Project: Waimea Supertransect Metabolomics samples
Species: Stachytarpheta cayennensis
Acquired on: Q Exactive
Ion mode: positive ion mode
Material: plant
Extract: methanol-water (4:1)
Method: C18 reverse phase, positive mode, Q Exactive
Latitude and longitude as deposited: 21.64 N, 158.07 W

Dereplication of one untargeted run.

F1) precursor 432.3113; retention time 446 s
pico 432.312 intens. 8 [C26H42NO4+ (precursor)];
pico 317.248 intens. 5 [C21H33O2+ (C5H9NO2 lost)];
pico 294.207 intens. 21 [C17H28NO3+ (C9H14O lost)];
pico 256.155 intens. 22 [C13H22NO4+ (C13H20 lost)];
pico 210.149 intens. 5 [C12H20NO2+];
pico 201.164 intens. 5 [C15H21+];
pico 187.148 intens. 4;
pico 161.133 intens. 8 [C12H17+];
pico 145.101 intens. 4;
pico 135.081 intens. 6 [C9H11O+];
pico 133.101 intens. 3;
pico 123.117 intens. 4;
pico 121.101 intens. 9 [C9H13+];
pico 119.086 intens. 25 [C9H11+];
pico 116.071 intens. 100 [C5H10NO2+];
pico 109.102 intens. 4 [C8H13+];
pico 107.086 intens. 10 [C8H11+];
pico 105.070 intens. 6 [C8H9+];
pico 95.086 intens. 18 [C7H11+];
pico 93.070 intens. 8 [C7H9+];
pico 90.977 intens. 6;
pico 81.070 intens. 13 [C6H9+]
ID: Ion formula C26H42NO4+; adduct and structure open. Confidence 0.99.

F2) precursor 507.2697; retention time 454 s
pico 507.269 intens. 100 [C22H45NaO9P+ (precursor)];
pico 489.257 intens. 10;
pico 483.767 intens. 4;
pico 415.221 intens. 15;
pico 400.877 intens. 4;
pico 313.273 intens. 56;
pico 195.003 intens. 80 [C3H9NaO6P+];
pico 176.992 intens. 39 [C3H7NaO5P+];
pico 109.101 intens. 4 [C8H13+];
pico 95.086 intens. 5 [C7H11+];
pico 83.086 intens. 5 [C6H11+]
ID: Lipid LPG 16:0 (C22H45O9P, [M+Na]+); chains and positions are not fixed. Confidence 0.92.

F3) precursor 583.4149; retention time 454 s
pico 195.117 intens. 20 [C15H15+];
pico 187.148 intens. 17 [C14H19+];
pico 183.117 intens. 20 [C14H15+];
pico 173.133 intens. 23 [C13H17+];
pico 171.117 intens. 20 [C13H15+];
pico 169.101 intens. 22 [C13H13+];
pico 159.117 intens. 20 [C12H15+];
pico 157.101 intens. 37 [C12H13+];
pico 145.101 intens. 46 [C11H13+];
pico 143.086 intens. 23 [C11H11+];
pico 135.117 intens. 34 [C10H15+];
pico 133.101 intens. 35 [C10H13+];
pico 131.085 intens. 36 [C10H11+];
pico 121.101 intens. 100 [C9H13+];
pico 119.086 intens. 66 [C9H11+];
pico 109.102 intens. 26 [C8H13+];
pico 107.086 intens. 48 [C8H11+];
pico 105.070 intens. 46 [C8H9+];
pico 95.086 intens. 22 [C7H11+];
pico 93.070 intens. 41 [C7H9+];
pico 91.055 intens. 16;
pico 81.070 intens. 23 [C6H9+]
ID: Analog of Astaxanthin (CC(C=CC=C(C)C=CC1C(C)C(=O)C(=O)CC1(C)C)=CC=CC=C(C)C=CC=C(C)C=CC1C(C)C(=O)C(=O)CC1(C)C); mass difference -13.9793, +H2 -O. (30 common, 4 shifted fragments) Ion C40H55O3+, neutral C40H54O3. Most simply a carbonyl reduced to CH2, position undetermined. The formula is firmer than the structure.

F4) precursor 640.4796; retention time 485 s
pico 421.334 intens. 8 [C26H45O4+];
pico 227.237 intens. 18 [C15H31O+];
pico 199.113 intens. 12 [C14H15O+];
pico 171.118 intens. 8 [C13H15+];
pico 167.107 intens. 92 [C10H15O2+];
pico 157.101 intens. 7 [C12H13+];
pico 151.076 intens. 10 [C9H11O2+];
pico 149.096 intens. 58 [C10H13O+];
pico 131.086 intens. 32 [C10H11+];
pico 123.081 intens. 100 [C8H11O+];
pico 121.102 intens. 26 [C9H13+];
pico 107.086 intens. 31 [C8H11+];
pico 105.070 intens. 21 [C8H9+];
pico 97.102 intens. 8 [C7H13+];
pico 95.086 intens. 14 [C7H11+];
pico 93.071 intens. 30 [C7H9+];
pico 91.055 intens. 13 [C7H7+];
pico 87.045 intens. 8 [C4H7O2+];
pico 85.029 intens. 15 [C4H5O2+];
pico 81.070 intens. 13 [C6H9+];
pico 81.034 intens. 47 [C5H5O+];
pico 79.055 intens. 14 [C6H7+]
ID: Ion C36H66NO8+, likely [M+NH4]+ of C36H62O8; structure open. This ion alone may not settle the call. Confidence 0.91.

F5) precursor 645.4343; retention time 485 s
pico 645.434 intens. 100 [C36H62NaO8+ (precursor)];
pico 627.424 intens. 14 [C36H60NaO7+ (H2O lost)];
pico 518.197 intens. 4;
pico 391.211 intens. 6;
pico 373.198 intens. 52 [C20H30NaO5+];
pico 355.188 intens. 65 [C20H28NaO4+];
pico 295.225 intens. 7 [C16H32NaO3+];
pico 275.125 intens. 25;
pico 269.204 intens. 3;
pico 257.115 intens. 17 [C14H18NaO3+];
pico 248.892 intens. 3;
pico 232.035 intens. 3;
pico 207.099 intens. 10 [C10H16NaO3+];
pico 205.121 intens. 9 [C11H18NaO2+];
pico 191.068 intens. 39 [C9H12NaO3+];
pico 187.777 intens. 3;
pico 179.048 intens. 4;
pico 160.120 intens. 3;
pico 147.834 intens. 3
ID: Ion C36H62NaO8+, likely [M+Na]+ of C36H62O8; structure open. Confidence 0.98.

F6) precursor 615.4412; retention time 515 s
pico 211.148 intens. 14 [C16H19+];
pico 209.132 intens. 15 [C16H17+];
pico 195.117 intens. 19 [C15H15+];
pico 183.117 intens. 24 [C14H15+];
pico 171.117 intens. 15 [C13H15+];
pico 169.102 intens. 20 [C13H13+];
pico 159.117 intens. 35 [C12H15+];
pico 157.101 intens. 32 [C12H13+];
pico 147.117 intens. 15 [C11H15+];
pico 145.101 intens. 45 [C11H13+];
pico 143.086 intens. 25 [C11H11+];
pico 135.117 intens. 31 [C10H15+];
pico 133.101 intens. 56 [C10H13+];
pico 131.086 intens. 30 [C10H11+];
pico 121.101 intens. 100 [C9H13+];
pico 119.086 intens. 51 [C9H11+];
pico 109.102 intens. 31 [C8H13+];
pico 107.086 intens. 30 [C8H11+];
pico 105.070 intens. 42 [C8H9+];
pico 95.086 intens. 20 [C7H11+];
pico 93.070 intens. 48 [C7H9+];
pico 81.071 intens. 32 [C6H9+]
ID: Ion formula C41H59O4+; adduct and structure open. Class: Prenol lipids. Confidence 0.93.

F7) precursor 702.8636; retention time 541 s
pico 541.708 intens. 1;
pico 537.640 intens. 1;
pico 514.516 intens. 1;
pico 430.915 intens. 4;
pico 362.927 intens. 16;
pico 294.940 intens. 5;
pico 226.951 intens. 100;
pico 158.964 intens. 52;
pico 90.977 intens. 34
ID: Not annotated.

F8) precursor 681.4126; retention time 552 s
pico 681.413 intens. 100 [C42H58NaO6+ (precursor)];
pico 663.401 intens. 5;
pico 621.390 intens. 4;
pico 603.381 intens. 16 [C40H52NaO3+ (C2H6O3 lost)];
pico 578.928 intens. 2;
pico 527.315 intens. 11 [C33H44NaO4+ (C9H14O2 lost)];
pico 509.303 intens. 3 [C33H42NaO3+ (C9H16O3 lost)];
pico 470.089 intens. 2;
pico 449.281 intens. 5 [C31H38NaO+];
pico 210.009 intens. 2;
pico 109.102 intens. 5 [C8H13+];
pico 85.919 intens. 2;
pico 75.951 intens. 2
ID: Ion C42H58NaO6+, likely [M+Na]+ of C42H58O6; structure open. Class: Prenol lipids. Confidence 0.96.
Ranked candidates for C42H58O6 [M+Na]+: Fucoxanthin, CC(=O)OC1CC(C)(C)C(=C=CC(C)=CC=CC(C)=CC=CC=C(C)C=CC=C(C)C(=O)CC23OC2(C)CC(O)CC3(C)C)C(C)(O)C1, p=30%; something else, p=70%

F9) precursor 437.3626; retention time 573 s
pico 419.352 intens. 100 [C27H47O3+ (H2O lost)];
pico 401.341 intens. 100 [C27H45O2+ (2 H2O lost)];
pico 373.346 intens. 28 [C26H45O+ (CH2O2 + H2O lost)];
pico 303.267 intens. 5;
pico 293.284 intens. 14 [C20H37O+ (C7H12O3 lost)];
pico 177.127 intens. 6 [C12H17O+];
pico 165.127 intens. 50 [C11H17O+];
pico 161.133 intens. 8 [C12H17+];
pico 147.117 intens. 7 [C11H15+];
pico 135.117 intens. 5 [C10H15+];
pico 133.101 intens. 9 [C10H13+];
pico 121.102 intens. 6 [C9H13+];
pico 119.086 intens. 12 [C9H11+];
pico 109.102 intens. 9 [C8H13+];
pico 109.065 intens. 11 [C7H9O+];
pico 107.086 intens. 7 [C8H11+];
pico 105.070 intens. 8 [C8H9+];
pico 99.081 intens. 11 [C6H11O+];
pico 95.086 intens. 18 [C7H11+];
pico 93.070 intens. 7 [C7H9+];
pico 83.086 intens. 5 [C6H11+];
pico 81.070 intens. 15 [C6H9+]
ID: Ion formula C27H49O4+; adduct and structure open. Confidence 0.99.

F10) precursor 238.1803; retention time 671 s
pico 238.180 intens. 8 [C14H24NO2+ (precursor)];
pico 196.170 intens. 100 [C12H22NO+ (C2H2O lost)];
pico 179.143 intens. 41 [C12H19O+ (C2H5NO lost)];
pico 178.159 intens. 51 [C12H20N+ (C2H4O2 lost)];
pico 161.133 intens. 19 [C12H17+ (C2H7NO2 lost)];
pico 152.144 intens. 9 [C10H18N+ (C4H6O2 lost)];
pico 133.102 intens. 4 [C10H13+ (C4H11NO2 lost)];
pico 119.086 intens. 16 [C9H11+ (C5H13NO2 lost)];
pico 114.128 intens. 14 [C7H16N+ (C7H8O2 lost)];
pico 113.097 intens. 5 [C7H13O+ (C7H11NO lost)];
pico 112.113 intens. 5 [C7H14N+ (C7H10O2 lost)];
pico 109.102 intens. 10 [C8H13+ (C6H11NO2 lost)];
pico 109.065 intens. 9 [C7H9O+ (C7H15NO lost)];
pico 105.070 intens. 16 [C8H9+ (C6H15NO2 lost)];
pico 95.086 intens. 32 [C7H11+ (C7H13NO2 lost)];
pico 95.050 intens. 26 [C6H7O+ (C8H17NO lost)];
pico 94.066 intens. 5 [C6H8N+ (C8H16O2 lost)];
pico 91.055 intens. 11 [C7H7+ (C7H17NO2 lost)];
pico 87.978 intens. 18;
pico 85.102 intens. 5 [C6H13+ (C8H11NO2 lost)];
pico 81.071 intens. 20 [C6H9+ (C8H15NO2 lost)];
pico 79.055 intens. 7 [C6H7+ (C8H17NO2 lost)]
ID: Ion formula C14H24NO2+; adduct and structure open. Confidence 0.96.
